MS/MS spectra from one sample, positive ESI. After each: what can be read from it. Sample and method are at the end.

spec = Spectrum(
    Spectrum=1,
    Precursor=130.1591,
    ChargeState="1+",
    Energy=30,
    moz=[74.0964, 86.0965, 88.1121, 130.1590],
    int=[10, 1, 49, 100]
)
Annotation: The ion is C8H20N+. Confidence 1.00. Observed at 580 s.
Fragment ions: 74.0964 C4H12N+ loss of C4H8; 88.1121 C5H14N+ loss of C3H6; 130.1590 C8H20N+ (precursor)

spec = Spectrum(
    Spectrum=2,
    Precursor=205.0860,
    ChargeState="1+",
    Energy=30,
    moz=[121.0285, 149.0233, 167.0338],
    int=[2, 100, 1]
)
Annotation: The ion is C12H13O3+. May be an in-source fragment. Confidence 0.99. Observed at 578 s.
Fragment ions: 149.0233 C8H5O3+ loss of C4H8

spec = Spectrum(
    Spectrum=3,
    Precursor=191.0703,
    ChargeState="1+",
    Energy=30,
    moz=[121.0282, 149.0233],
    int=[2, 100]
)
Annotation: The ion is C11H11O3+. Confidence 0.99. Observed at 577 s.
Fragment ions: 149.0233 C8H5O3+ loss of C3H6
Possible structures for C11H12O4 [M+H-H2O]+ (probability): 2-propoxycarbonylbenzoic acid, CCCOC(=O)c1ccccc1C(=O)O: 40%; other: 60%

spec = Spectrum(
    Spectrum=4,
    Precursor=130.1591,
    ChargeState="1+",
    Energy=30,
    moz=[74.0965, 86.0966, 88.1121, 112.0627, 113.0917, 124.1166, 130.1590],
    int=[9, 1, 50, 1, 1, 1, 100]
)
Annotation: The ion is C8H20N+. Confidence 1.00. Observed at 578 s.
Fragment ions: 74.0965 C4H12N+ loss of C4H8; 88.1121 C5H14N+ loss of C3H6; 130.1590 C8H20N+ (precursor)

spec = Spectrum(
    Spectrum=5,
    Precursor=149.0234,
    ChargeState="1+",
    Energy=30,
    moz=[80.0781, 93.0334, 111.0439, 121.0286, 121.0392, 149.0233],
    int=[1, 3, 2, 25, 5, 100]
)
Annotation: The ion is C8H5O3+. Confidence 1.00. Observed at 578 s.
Fragment ions: 93.0334 C6H5O+ loss of C2O2; 121.0286 C7H5O2+ loss of CO; 149.0233 C8H5O3+ (precursor)

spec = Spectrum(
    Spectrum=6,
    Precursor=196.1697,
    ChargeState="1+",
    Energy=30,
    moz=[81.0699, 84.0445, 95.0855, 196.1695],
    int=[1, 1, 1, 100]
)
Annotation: The ion is C12H22NO+. Confidence 1.00. Observed at 578 s.
Fragment ions: 81.0699 C6H9+ loss of C6H13NO; 84.0445 C4H6NO+ loss of C8H16; 95.0855 C7H11+ loss of C5H11NO; 196.1695 C12H22NO+ (precursor)

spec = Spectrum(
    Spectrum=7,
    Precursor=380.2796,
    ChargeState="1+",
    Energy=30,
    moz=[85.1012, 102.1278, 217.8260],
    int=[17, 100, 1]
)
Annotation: The ion is C22H38NO4+. Confidence 0.93. Observed at 577 s.
Fragment ions: 85.1012 C6H13+; 102.1278 C6H16N+

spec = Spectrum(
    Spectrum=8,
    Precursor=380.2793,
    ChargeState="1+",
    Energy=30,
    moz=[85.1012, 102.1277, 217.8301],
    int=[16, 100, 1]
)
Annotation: The ion is C22H38NO4+. Confidence 0.92. Observed at 579 s.
Fragment ions: 85.1012 C6H13+; 102.1277 C6H16N+

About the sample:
Organism or sample type: Homo sapiens
Instrument: Thermo Q Exactive HF hybrid Orbitrap
Run details: treatment: fatty acid supplementation; material: iPSC-derived cardiomyocytes; time: 6 days; method: reversed phase C18, positive mode; genotype: HADHA mutant; mass range: lowmz
Data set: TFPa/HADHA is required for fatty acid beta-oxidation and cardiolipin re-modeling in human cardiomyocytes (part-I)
